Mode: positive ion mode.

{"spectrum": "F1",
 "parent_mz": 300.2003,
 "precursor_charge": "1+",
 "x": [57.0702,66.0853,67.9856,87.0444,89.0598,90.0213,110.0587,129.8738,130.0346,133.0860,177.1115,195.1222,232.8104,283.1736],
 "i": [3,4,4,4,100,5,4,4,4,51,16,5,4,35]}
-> Hexaethylene glycol, OCCOCCOCCOCCOCCOCCO; C12H26O7, [M+NH4]+. No standard was run. Likely class: Organooxygen compounds. Retention 9.3 min.
Possible structures for C12H26O7 [M+NH4]+ (probability): Hexaethylene glycol, OCCOCCOCCOCCOCCOCCO (0.93) | none of these (0.07)
Fragment ions: 89.0598 C4H9O2+ (piece *CCOCCO) | 195.1222 C8H19O5+ (piece *OCCOCCOCCOCCO) | 283.1736 C12H27O7+ loss of NH3

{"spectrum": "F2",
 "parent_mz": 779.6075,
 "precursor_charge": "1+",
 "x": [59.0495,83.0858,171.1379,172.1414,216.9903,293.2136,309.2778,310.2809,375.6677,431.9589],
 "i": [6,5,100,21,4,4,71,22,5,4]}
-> Not annotated. Retention 9.4 min.

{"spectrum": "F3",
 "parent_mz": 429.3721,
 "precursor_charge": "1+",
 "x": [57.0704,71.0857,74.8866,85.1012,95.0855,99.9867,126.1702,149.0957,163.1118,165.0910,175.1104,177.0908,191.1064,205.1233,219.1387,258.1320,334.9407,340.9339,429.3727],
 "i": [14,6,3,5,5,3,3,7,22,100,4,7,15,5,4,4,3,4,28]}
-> The ion is C29H49O2+. Retention 9.5 min.
Fragment ions: 57.0704 C4H9+ | 71.0857 C5H11+ | 85.1012 C6H13+ | 95.0855 C7H11+ | 149.0957 C10H13O+ | 163.1118 C11H15O+ | 165.0910 C10H13O2+ | 177.0908 C11H13O2+ | 191.1064 C12H15O2+ | 205.1233 C13H17O2+ | 219.1387 C14H19O2+ | 429.3727 precursor

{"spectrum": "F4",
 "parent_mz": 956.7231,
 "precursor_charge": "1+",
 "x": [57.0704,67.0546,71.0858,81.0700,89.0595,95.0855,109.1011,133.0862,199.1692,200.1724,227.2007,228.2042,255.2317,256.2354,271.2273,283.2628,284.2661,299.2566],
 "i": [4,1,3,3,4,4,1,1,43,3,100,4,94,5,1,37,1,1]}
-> Ion C50H102NO15+, likely [M+NH4]+ of C50H98O15; structure open. Likely class: Glycerolipids. Retention 9.5 min.
Possible structures for C50H98O15 [M+NH4]+ (probability): CCCCCCCCCCCCCC(=O)OCCOCCOCCOCCOCCOCCOCCOCCOCCOCCOCCOCCOC(=O)CCCCCCCCCCC (in silico) (0.22) | none of these (0.78)
Fragment ions: 89.0595 C4H9O2+ | 95.0855 C7H11+ | 199.1692 C12H23O2+ | 227.2007 C14H27O2+ | 255.2317 C16H31O2+ | 283.2628 C18H35O2+

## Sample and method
Sample origin: Homo sapiens
MS platform: Q Exactive
Study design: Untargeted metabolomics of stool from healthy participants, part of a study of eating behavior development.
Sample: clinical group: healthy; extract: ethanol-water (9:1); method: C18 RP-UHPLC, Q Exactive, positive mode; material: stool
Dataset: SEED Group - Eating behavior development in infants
